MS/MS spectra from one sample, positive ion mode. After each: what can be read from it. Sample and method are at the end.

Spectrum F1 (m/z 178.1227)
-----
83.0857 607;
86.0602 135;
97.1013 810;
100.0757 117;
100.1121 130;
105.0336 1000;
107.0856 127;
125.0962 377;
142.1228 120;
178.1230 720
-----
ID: Likely formula C11H15NO ([M+H]+, ion C11H16NO+). (p = 0.92). tR 6.7 min.
Chance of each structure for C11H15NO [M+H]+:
Rebemide, CCN(CC)C(=O)c1ccccc1: 0.25
N-(2-methylpropyl)benzamide, CC(C)CNC(=O)c1ccccc1: 0.14
N-Butylbenzamide, CCCCNC(=O)c1ccccc1: 0.04
other: 0.57
Peak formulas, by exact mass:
83.0857 C6H11+ loss of C5H5NO
86.0602 C4H8NO+ loss of C7H8
97.1013 C7H13+ loss of C4H3NO
100.0757 C5H10NO+ loss of C6H6
105.0336 C7H5O+ loss of C4H11N
107.0856 C8H11+ loss of C3H5NO
125.0962 C8H13O+ loss of C3H3N
178.1230 precursor

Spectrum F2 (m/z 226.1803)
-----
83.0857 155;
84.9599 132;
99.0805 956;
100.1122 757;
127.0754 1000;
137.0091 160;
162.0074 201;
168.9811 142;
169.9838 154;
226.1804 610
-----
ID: Likely formula C13H23NO2 ([M+H]+, ion C13H24NO2+). (p = 0.97). tR 6.8 min.
Chance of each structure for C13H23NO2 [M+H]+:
N-cyclohexyl-6-oxoheptanamide, CC(=O)CCCCC(=O)NC1CCCCC1: 0.57
other: 0.43
Peak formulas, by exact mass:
83.0857 C6H11+
99.0805 C6H11O+
100.1122 C6H14N+
127.0754 C7H11O2+ loss of C6H13N
226.1804 precursor

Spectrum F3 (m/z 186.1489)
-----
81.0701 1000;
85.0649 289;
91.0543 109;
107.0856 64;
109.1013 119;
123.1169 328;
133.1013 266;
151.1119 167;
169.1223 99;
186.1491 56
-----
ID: Ion formula C10H20NO2+; adduct and structure open. (p = 1.00). tR 6.8 min.
Peak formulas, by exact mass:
81.0701 C6H9+
85.0649 C5H9O+
91.0543 C7H7+ loss of C3H13NO2
107.0856 C8H11+ loss of C2H9NO2
109.1013 C8H13+ loss of C2H7NO2
123.1169 C9H15+ loss of CH5NO2
133.1013 C10H13+ loss of 2 H2O + NH3
151.1119 C10H15O+ loss of H2O + NH3
169.1223 C10H17O2+ loss of NH3
186.1491 precursor

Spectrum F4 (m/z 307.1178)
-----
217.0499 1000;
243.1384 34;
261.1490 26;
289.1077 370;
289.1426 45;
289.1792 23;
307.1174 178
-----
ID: Likely formula C16H18O6 ([M+H]+, ion C16H19O6+). (p = 0.91). tR 6.7 min.
Peak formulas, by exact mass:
217.0499 C12H9O4+ loss of C4H10O2
289.1077 C16H17O5+ loss of H2O
307.1174 precursor

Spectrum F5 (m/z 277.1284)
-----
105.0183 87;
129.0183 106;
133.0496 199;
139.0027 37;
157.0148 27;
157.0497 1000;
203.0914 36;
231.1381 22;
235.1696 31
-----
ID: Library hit: Triethyl citrate; C12H20O7; [M+H]+; CCOC(=O)CC(O)(CC(=O)OCC)C(=O)OCC. tR 6.9 min.
Peak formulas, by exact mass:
105.0183 C3H5O4+
129.0183 C5H5O4+
133.0496 C5H9O4+
157.0497 C7H9O4+
203.0914 C9H15O5+ loss of C3H6O2

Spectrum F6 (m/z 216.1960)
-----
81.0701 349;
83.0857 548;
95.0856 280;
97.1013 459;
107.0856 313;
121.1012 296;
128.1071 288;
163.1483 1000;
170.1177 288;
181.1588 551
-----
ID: Ion formula C12H26NO2+; adduct and structure open. (p = 1.00). tR 6.9 min.
Peak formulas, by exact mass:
81.0701 C6H9+
83.0857 C6H11+
95.0856 C7H11+
97.1013 C7H13+
107.0856 C8H11+
121.1012 C9H13+ loss of C3H13NO2
128.1071 C7H14NO+ loss of C5H12O
163.1483 C12H19+ loss of 2 H2O + NH3
181.1588 C12H21O+ loss of H2O + NH3

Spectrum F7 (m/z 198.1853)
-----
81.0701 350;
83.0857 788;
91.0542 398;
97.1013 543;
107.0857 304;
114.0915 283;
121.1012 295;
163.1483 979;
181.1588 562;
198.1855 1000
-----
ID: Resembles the [M+H-H2O]+ spectrum of 3-hydroxylauric acid (CCCCCCCCCC(O)CC(=O)O, m/z 199.1693); the precursor differs by +HN -O. Ion formula C12H24NO+. Probably O replaced by NH (such as acid to amide); the site is not known. Treat the relationship as a lead only. tR 6.8 min.
Peak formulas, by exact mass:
81.0701 C6H9+
83.0857 C6H11+
97.1013 C7H13+
107.0857 C8H11+ loss of C4H13NO
114.0915 C6H12NO+ loss of C6H12
121.1012 C9H13+ loss of C3H11NO
163.1483 C12H19+ loss of H2O + NH3
181.1588 C12H21O+ loss of NH3
198.1855 precursor

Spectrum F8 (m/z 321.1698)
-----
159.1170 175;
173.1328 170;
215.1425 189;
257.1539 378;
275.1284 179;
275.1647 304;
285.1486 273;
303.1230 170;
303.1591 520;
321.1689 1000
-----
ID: Likely formula C18H24O5 ([M+H]+, ion C18H25O5+). (p = 0.89). tR 6.9 min.
Peak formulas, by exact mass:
159.1170 C12H15+
173.1328 C13H17+
215.1425 C15H19O+
257.1539 C17H21O2+ loss of CH2O2 + H2O
275.1284 C16H19O4+ loss of C2H6O
275.1647 C17H23O3+ loss of CH2O2
285.1486 C18H21O3+ loss of 2 H2O
303.1591 C18H23O4+ loss of H2O
321.1689 precursor

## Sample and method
Source given for the study: environmental samples
Acquired on: Q Exactive
Preparation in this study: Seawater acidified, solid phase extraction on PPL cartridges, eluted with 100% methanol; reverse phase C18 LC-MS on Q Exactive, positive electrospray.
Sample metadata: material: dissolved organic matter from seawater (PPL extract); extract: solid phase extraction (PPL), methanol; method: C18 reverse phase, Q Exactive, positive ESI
Study: Lab ETNP 2017 and 2018
